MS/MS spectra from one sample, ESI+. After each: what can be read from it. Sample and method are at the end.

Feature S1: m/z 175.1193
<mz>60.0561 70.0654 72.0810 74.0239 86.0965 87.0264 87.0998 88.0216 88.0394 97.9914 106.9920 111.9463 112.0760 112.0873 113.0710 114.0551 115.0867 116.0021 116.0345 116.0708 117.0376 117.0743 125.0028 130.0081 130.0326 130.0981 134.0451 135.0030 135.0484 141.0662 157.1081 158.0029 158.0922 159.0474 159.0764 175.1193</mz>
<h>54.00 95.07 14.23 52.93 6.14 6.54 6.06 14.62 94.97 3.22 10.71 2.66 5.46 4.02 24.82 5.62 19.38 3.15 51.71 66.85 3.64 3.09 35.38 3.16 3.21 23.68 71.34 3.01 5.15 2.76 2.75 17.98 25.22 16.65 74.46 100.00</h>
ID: Ion C6H15N4O2+, likely [M+H]+ of C6H14N4O2; structure open. Estimated probability 0.94. RT 94 s.
Peak assignments: 175.1193 C6H15N4O2+ precursor | 158.0922 C6H12N3O2+ (NH3 lost) | 130.0981 C5H12N3O+ (CH3NO lost) | 116.0708 C5H10NO2+ (CH5N3 lost) | 115.0867 C5H11N2O+ (CH4N2O lost) | 114.0551 C5H8NO2+ (CH7N3 lost) | 113.0710 C5H9N2O+ (CH6N2O lost) | 112.0873 C5H10N3+ (CH5NO2 lost) | 88.0394 C3H6NO2+ (C3H9N3 lost) | 86.0965 C5H12N+ (CH3N3O2 lost) | 74.0239 C2H4NO2+ | 72.0810 C4H10N+ | 70.0654 C4H8N+
Structure candidates for C6H14N4O2 [M+H]+, most likely first: Arginine, NC(N)=NCCCC(N)C(=O)O: 34% | none of these: 66%

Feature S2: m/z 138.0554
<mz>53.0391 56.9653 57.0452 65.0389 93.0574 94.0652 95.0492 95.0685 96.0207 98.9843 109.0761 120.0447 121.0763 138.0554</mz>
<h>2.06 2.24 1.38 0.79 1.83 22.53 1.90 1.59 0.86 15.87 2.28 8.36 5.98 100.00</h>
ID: Composition C7H8NO2+; not identified further. Class: Benzene and substituted derivatives. Estimated probability 1.00. RT 100 s.
Peak assignments: 138.0554 C7H8NO2+ precursor | 120.0447 C7H6NO+ (H2O lost) | 95.0492 C6H7O+ (HNCO lost) | 94.0652 C6H8N+ (CO2 lost) | 53.0391 C4H5+ (C3H3NO2 lost)

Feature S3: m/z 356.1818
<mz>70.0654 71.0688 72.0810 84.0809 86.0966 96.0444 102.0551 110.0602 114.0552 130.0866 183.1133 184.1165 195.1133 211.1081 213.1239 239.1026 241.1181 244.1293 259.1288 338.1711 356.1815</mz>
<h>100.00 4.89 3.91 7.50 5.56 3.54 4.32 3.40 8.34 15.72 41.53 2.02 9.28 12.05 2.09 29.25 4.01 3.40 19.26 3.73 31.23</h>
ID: Ion C16H26N3O6+, likely [M+H]+ of C16H25N3O6; structure open. Estimated probability 0.95. RT 100 s.
Peak assignments: 356.1815 C16H26N3O6+ precursor | 259.1288 C11H19N2O5+ (C5H7NO lost) | 241.1181 C11H17N2O4+ | 239.1026 C11H15N2O4+ | 211.1081 C10H15N2O3+ | 195.1133 C10H15N2O2+ | 183.1133 C9H15N2O2+ | 130.0866 C6H12NO2+ | 114.0552 C5H8NO2+ | 102.0551 C4H8NO2+ | 86.0966 C5H12N+ | 84.0809 C5H10N+ | 70.0654 C4H8N+

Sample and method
Organism: Staphylococcus aureus
Acquired on: Q Exactive
Preparation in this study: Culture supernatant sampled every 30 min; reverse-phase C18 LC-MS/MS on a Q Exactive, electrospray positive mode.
Sample metadata: medium: RPMI + 10% LB; strain: USA300; time: 210 min; material: culture supernatant; method: C18 reverse phase, positive ESI, Q Exactive
Title: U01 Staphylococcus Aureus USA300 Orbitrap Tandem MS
